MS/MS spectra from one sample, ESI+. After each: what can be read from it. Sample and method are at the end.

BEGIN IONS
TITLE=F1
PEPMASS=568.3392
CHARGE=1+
86.096 17 C5H12N+
104.107 42 C5H14NO+
125.000 8 C2H6O4P+
184.073 100 C5H15NO4P+
568.345 8 C30H51NO7P+ (precursor)
END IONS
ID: Fragments are those of a lysophosphatidylcholine. Mass fits LPC 22:6, C30H50NO7P, as [M+H]+. Double-bond position and branching are not determined. Observed at 10.0 min.

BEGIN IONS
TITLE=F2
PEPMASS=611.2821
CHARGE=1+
81.070 22 C6H9+
83.049 14 C5H7O+
93.070 25 C7H9+
95.085 23 C7H11+
105.069 20 C8H9+
107.085 24 C8H11+
109.101 20 C8H13+
119.085 17 C9H11+
121.065 18 C8H9O+
123.080 18 C8H11O+
131.085 17 C10H11+
133.101 15 C10H13+
145.101 17 C11H13+
147.116 14 C11H15+
171.116 15 C13H15+
310.177 100 C17H26O5+•
421.195 19
531.268 89
549.282 49 C31H42NaO7+ loss of CH2O3
551.265 16
579.259 41
593.267 81
END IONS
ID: Likely formula C32H44O10 ([M+Na]+, ion C32H44NaO10+). Estimated probability 0.92. Observed at 9.7 min.

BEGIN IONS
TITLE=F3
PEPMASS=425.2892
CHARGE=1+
81.070 13 C6H9+
83.049 9 C5H7O+
93.070 13 C7H9+
95.049 31 C6H7O+
95.085 8 C7H11+
105.070 5 C8H9+
107.085 8 C8H11+
109.065 9 C7H9O+
109.101 100 C8H13+
121.101 10 C9H13+
123.117 9 C9H15+
133.101 5 C10H13+
135.116 8 C10H15+
137.059 7 C8H9O2+
145.101 5 C11H13+
151.111 8 C10H15O+
155.070 29 C8H11O3+
159.117 10 C12H15+
177.127 5 C12H17O+
177.163 5 C13H21+
193.158 13 C13H21O+
205.122 5 C13H17O2+
END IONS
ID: Composition C24H41O6+; not identified further. Estimated probability 1.00. Observed at 9.6 min.

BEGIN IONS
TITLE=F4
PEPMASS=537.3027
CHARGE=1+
303.191 9
309.129 4 C14H22NaO6+
321.202 8
385.270 3 C23H38NaO3+
393.187 6 C19H30NaO7+
429.260 14 C24H38NaO5+
447.271 4 C24H40NaO6+ loss of C3H6O3
519.292 57 C27H44NaO8+ loss of H2O
537.302 100 C27H46NaO9+ (precursor)
END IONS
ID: Likely formula C27H46O9 ([M+Na]+, ion C27H46NaO9+). Estimated probability 0.99. Observed at 9.6 min.

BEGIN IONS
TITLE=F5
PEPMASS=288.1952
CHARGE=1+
93.070 9 C7H9+
94.065 7 C6H8N+
95.085 29 C7H11+
106.065 15 C7H8N+
107.085 14 C8H11+
109.101 16 C8H13+
121.101 13 C9H13+
122.060 23 C7H8NO+
123.117 14 C9H15+
125.096 41 C8H13O+
139.111 25 C9H15O+
146.096 45 C10H12N+
149.132 72 C11H17+
162.127 45 C11H16N+
164.107 11 C10H14NO+
167.143 89 C11H19O+
172.112 20 C12H14N+
200.143 100 C14H18N+ loss of C4H8O2
214.159 75 C15H20N+ loss of C3H6O2
218.154 83 C14H20NO+ loss of C4H6O
232.169 70 C15H22NO+ loss of C3H4O
288.195 59 C18H26NO2+ (precursor)
END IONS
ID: Composition C18H26NO2+; not identified further. Estimated probability 0.99. Observed at 9.8 min.

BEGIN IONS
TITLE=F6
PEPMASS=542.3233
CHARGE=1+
86.096 20 C5H12N+
104.107 78 C5H14NO+
125.000 9 C2H6O4P+
184.073 100 C5H15NO4P+
524.312 7 C28H47NO6P+ loss of H2O
542.323 14 C28H49NO7P+ (precursor)
END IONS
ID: Fragments are those of a lysophosphatidylcholine. Mass fits LPC 20:5, C28H48NO7P, as [M+H]+. Observed at 9.8 min.

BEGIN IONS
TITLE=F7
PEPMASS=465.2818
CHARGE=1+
81.070 1 C6H9+
93.070 2 C7H9+
107.085 2 C8H11+
195.099 2 C9H16NaO3+
237.109 2 C11H18NaO4+
303.192 6 C17H28NaO3+
321.166 7 C16H26NaO5+
321.203 12 C17H30NaO4+
339.178 2 C16H28NaO6+
359.256 2 C21H36NaO3+
447.271 34 C24H40NaO6+ loss of H2O
465.282 100 C24H42NaO7+ (precursor)
END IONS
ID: Likely formula C24H42O7 ([M+Na]+, ion C24H42NaO7+). Estimated probability 0.99. Observed at 9.6 min.

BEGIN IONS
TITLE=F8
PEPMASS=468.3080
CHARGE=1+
86.096 17 C5H12N+
104.107 83 C5H14NO+
125.000 7 C2H6O4P+
184.073 100 C5H15NO4P+
450.297 9 C22H45NO6P+ loss of H2O
468.307 21 C22H47NO7P+ (precursor)
END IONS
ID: Fragments are those of a lysophosphatidylcholine. Mass fits LPC 14:0, C22H46NO7P, as [M+H]+. Observed at 9.7 min.

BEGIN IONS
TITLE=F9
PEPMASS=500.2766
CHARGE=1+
79.054 22 C6H7+
81.070 21 C6H9+
91.054 28 C7H7+
93.070 27 C7H9+
95.085 20 C7H11+
97.065 7 C6H9O+
105.070 17 C8H9+
107.085 15 C8H11+
109.101 8 C8H13+
117.070 15 C9H9+
119.085 21 C9H11+
121.101 11 C9H13+
129.054 14 C6H9O3+
129.069 7 C10H9+
131.085 22 C10H11+
133.101 11 C10H13+
135.116 6 C10H15+
145.101 13 C11H13+
147.116 7 C11H15+
159.117 11 C12H15+
201.163 9 C15H21+
359.257 100 C23H35O3+
END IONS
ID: Lipid: LPE 20:5 (C25H42NO7P, [M+H]+). Double-bond position and branching are not determined. Observed at 9.6 min.

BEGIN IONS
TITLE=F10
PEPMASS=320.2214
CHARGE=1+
81.070 47 C6H9+
85.065 23 C5H9O+
95.049 26 C6H7O+
95.085 35 C7H11+
107.086 28 C8H11+
109.101 100 C8H13+
113.059 40 C6H9O2+
121.101 26 C9H13+
123.117 43 C9H15+
127.075 57 C7H11O2+
133.101 26 C10H13+
225.163 23 C17H21+ loss of C2H9NO3
239.162 54
271.168 27
278.210 30
285.148 26
285.184 76 C19H25O2+ loss of H2O + NH3
302.181 31
302.215 29
303.159 28
303.195 89 C19H27O3+ loss of NH3
320.223 100 C19H30NO3+ (precursor)
END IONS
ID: Composition C19H30NO3+; not identified further. Estimated probability 1.00. Observed at 9.6 min.

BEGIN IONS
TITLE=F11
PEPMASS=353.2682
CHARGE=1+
81.070 7 C6H9+
83.086 7 C6H11+
85.101 100 C6H13+
93.070 7 C7H9+
95.085 12 C7H11+
105.070 11 C8H9+
107.085 7 C8H11+
119.085 11 C9H11+
121.101 7 C9H13+
131.085 8 C10H11+
145.101 9 C11H13+
159.117 12 C12H15+
161.132 15 C12H17+
173.132 15 C13H17+
179.143 6 C12H19O+
185.132 13 C14H17+
187.148 11 C14H19+
261.184 7
287.236 19 C20H31O+ loss of CH6O3
299.236 19 C21H31O+ loss of 3 H2O
317.247 30 C21H33O2+ loss of 2 H2O
335.257 10 C21H35O3+ loss of H2O
END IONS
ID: Likely formula C21H36O4 ([M+H]+, ion C21H37O4+). Estimated probability 0.88. Observed at 9.7 min.

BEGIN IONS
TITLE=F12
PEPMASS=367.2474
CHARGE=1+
81.070 10 C6H9+
83.049 16 C5H7O+
85.101 7 C6H13+
93.070 6 C7H9+
95.049 8 C6H7O+
95.085 9 C7H11+
97.028 10 C5H5O2+
105.070 7 C8H9+
107.085 9 C8H11+
109.101 100 C8H13+
119.085 8 C9H11+
121.101 10 C9H13+
123.117 11 C9H15+
133.101 12 C10H13+
135.116 7 C10H15+
147.080 6 C10H11O+
151.111 8 C10H15O+
159.116 6 C12H15+
161.096 10 C11H13O+
181.086 22 C10H13O3+
189.091 6 C12H13O2+
193.158 11 C13H21O+
END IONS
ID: Composition C21H35O5+; not identified further. Estimated probability 1.00. Observed at 9.7 min.

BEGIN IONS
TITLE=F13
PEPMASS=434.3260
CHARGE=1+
112.112 100 C7H14N+
416.315 22 C26H42NO3+ loss of H2O
434.325 57 C26H44NO4+ (precursor)
END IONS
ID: Composition C26H44NO4+; not identified further. Estimated probability 1.00. Observed at 10.0 min.

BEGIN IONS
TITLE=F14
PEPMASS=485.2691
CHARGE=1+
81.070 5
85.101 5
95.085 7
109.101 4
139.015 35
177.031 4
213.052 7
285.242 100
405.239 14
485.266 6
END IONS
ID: No annotation. Observed at 9.7 min.

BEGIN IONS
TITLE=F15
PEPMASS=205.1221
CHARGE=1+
105.070 6 C8H9+
107.085 3 C8H11+ loss of C5H6O2
117.070 5 C9H9+ loss of C4H8O2
119.085 7 C9H11+ loss of C4H6O2
121.101 4 C9H13+ loss of C4H4O2
131.085 38 C10H11+ loss of C3H6O2
132.093 4
133.101 4 C10H13+ loss of C3H4O2
144.093 5
145.101 5 C11H13+ loss of C2H4O2
149.096 7 C10H13O+ loss of C3H4O
159.117 70 C12H15+ loss of CH2O2
161.132 6 C12H17+ loss of CO2
163.075 3 C10H11O2+ loss of C3H6
163.111 4 C11H15O+ loss of C2H2O
177.127 7 C12H17O+ loss of CO
187.111 10 C13H15O+ loss of H2O
205.122 100 C13H17O2+ (precursor)
END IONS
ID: Composition C13H17O2+; not identified further. Estimated probability 1.00. Observed at 9.5 min.

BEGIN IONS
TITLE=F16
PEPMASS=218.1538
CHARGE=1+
120.044 100 C7H6NO+ loss of C7H14
146.096 4 C10H12N+ loss of C4H8O
158.096 6 C11H12N+ loss of C3H8O
200.143 17 C14H18N+ loss of H2O
218.154 43 C14H20NO+ (precursor)
END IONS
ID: Composition C14H20NO+; not identified further. Estimated probability 1.00. Observed at 9.8 min.

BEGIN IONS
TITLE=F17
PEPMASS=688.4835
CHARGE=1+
101.060 7 C5H9O2+
103.075 14 C5H11O2+
115.075 5 C6H11O2+
117.091 23 C6H13O2+
131.070 100 C6H11O3+
175.133 10 C9H19O3+
189.112 7 C9H17O4+
END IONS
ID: Likely formula C33H66O13 ([M+NH4]+, ion C33H70NO13+). Estimated probability 0.98. Observed at 9.6 min.
Chance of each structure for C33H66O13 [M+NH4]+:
- CC(O)COC(C)COC(C)COC(C)COC(C)COC(C)COC(C)COC(C)COC(C)COC(C)COC(C)C(=O)O (in silico): 0.12
- CC(O)COC(C)COC(C)COC(C)COC(C)COC(C)COC(C)COC(C)COC(C)COC(C)COCCC(=O)O: 0.06
- something else: 0.82

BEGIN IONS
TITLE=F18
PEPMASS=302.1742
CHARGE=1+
107.085 7 C8H11+
125.096 8 C8H13O+
135.080 5 C9H11O+
153.091 98 C9H13O2+
163.111 6 C11H15O+
165.127 7 C11H17O+
181.122 30 C11H17O2+
191.106 5 C12H15O2+
209.117 20 C12H17O3+ loss of C6H7N
228.138 12 C15H18NO+ loss of C3H6O2
284.163 32 C18H22NO2+ loss of H2O
302.174 100 C18H24NO3+ (precursor)
END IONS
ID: Composition C18H24NO3+; not identified further. Estimated probability 0.99. Observed at 9.5 min.

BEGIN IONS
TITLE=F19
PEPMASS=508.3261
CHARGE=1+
86.096 4 C5H12N+
104.107 100 C5H14NO+
132.102 20 C6H14NO2+
508.326 71 C28H46NO7+ (precursor)
END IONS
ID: Composition C28H46NO7+; not identified further. Estimated probability 0.93. Observed at 9.6 min.

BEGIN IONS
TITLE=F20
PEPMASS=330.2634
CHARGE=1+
81.070 12 C6H9+
83.086 7 C6H11+
85.065 8 C5H9O+
93.070 10 C7H9+
95.049 7 C6H7O+
95.085 15 C7H11+
97.065 10 C6H9O+
105.070 6 C8H9+
107.085 10 C8H11+
109.064 6 C7H9O+
109.101 29 C8H13+
119.085 7 C9H11+
121.101 8 C9H13+
123.117 19 C9H15+
133.101 8 C10H13+
137.096 18 C9H13O+
141.127 100 C9H17O+
155.106 55 C9H15O2+
277.216 15 C18H29O2+ loss of 2 H2O + NH3
295.225 33 C18H31O3+ loss of H2O + NH3
298.181 7
313.179 16
END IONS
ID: Likely formula C18H32O4 ([M+NH4]+, ion C18H36NO4+). Likely class: Fatty Acyls. Estimated probability 0.96. Observed at 10.0 min.

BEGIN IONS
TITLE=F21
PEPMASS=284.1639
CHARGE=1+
81.070 4 C6H9+
85.065 3 C5H9O+
93.070 4 C7H9+
95.085 11 C7H11+
107.086 4 C8H11+
109.065 4 C7H9O+
109.101 9 C8H13+
121.101 4 C9H13+
123.117 4 C9H15+
146.096 8 C10H12N+
168.138 12 C10H18NO+
172.111 8 C12H14N+
190.122 37 C12H16NO+ loss of C6H6O
228.138 33 C15H18NO+ loss of C3H4O
231.173 7
243.177 17
249.148 4
249.184 22
256.169 16 C17H22NO+ loss of CO
266.155 11
267.194 8
284.164 100 C18H22NO2+ (precursor)
END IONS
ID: Composition C18H22NO2+; not identified further. Estimated probability 0.99. Observed at 9.7 min.

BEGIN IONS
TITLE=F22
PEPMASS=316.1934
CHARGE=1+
102.091 6 C5H12NO+
113.042 5 C6H9S+
127.057 9 C7H11S+
135.117 10 C10H15+
157.104 7 C9H17S+
169.104 98 C10H17S+
186.131 27 C10H20NS+
215.110 100 C11H19O2S+
232.136 55 C11H22NO2S+ loss of C5H8O
270.188 13 C15H28NOS+ loss of CH2O2
END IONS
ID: Likely formula C16H29NO3S ([M+H]+, ion C16H30NO3S+). Estimated probability 0.94. Observed at 9.9 min.

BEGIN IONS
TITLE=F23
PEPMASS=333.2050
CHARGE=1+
81.070 12 C6H9+
93.070 13 C7H9+
95.085 23 C7H11+
107.085 20 C8H11+
109.065 9 C7H9O+
109.101 16 C8H13+
119.085 13 C9H11+
121.101 17 C9H13+
133.101 11 C10H13+
135.116 29 C10H15+
136.120 23
145.101 11 C11H13+
147.117 9 C11H15+
149.096 14 C10H13O+
171.117 11 C13H15+
173.132 9 C13H17+
192.182 14
269.189 16 C19H25O+ loss of CH2O2 + H2O
287.199 15 C19H27O2+ loss of CH2O2
297.184 19 C20H25O2+ loss of 2 H2O
315.195 41 C20H27O3+ loss of H2O
333.204 100 C20H29O4+ (precursor)
END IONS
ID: Composition C20H29O4+; not identified further. Estimated probability 1.00. Observed at 9.6 min.

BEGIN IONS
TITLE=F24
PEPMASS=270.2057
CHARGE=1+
81.070 17 C6H9+
83.085 100 C6H11+
88.076 7 C4H10NO+
97.101 11 C7H13+
104.070 7 C4H10NO2+
139.148 43 C10H19+
270.207 4 C15H28NO3+ (precursor)
END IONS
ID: Composition C15H28NO3+; not identified further. Estimated probability 1.00. Observed at 9.6 min.

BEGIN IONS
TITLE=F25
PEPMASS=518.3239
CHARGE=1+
86.096 17 C5H12N+
104.107 52 C5H14NO+
124.999 7 C2H6O4P+
184.073 100 C5H15NO4P+
500.313 5 C26H47NO6P+ loss of H2O
518.324 13 C26H49NO7P+ (precursor)
END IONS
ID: lysophosphatidylcholine; LPC 18:3; C26H48NO7P; [M+H]+. The chain is known only by its carbons and double bonds. Observed at 9.7 min.
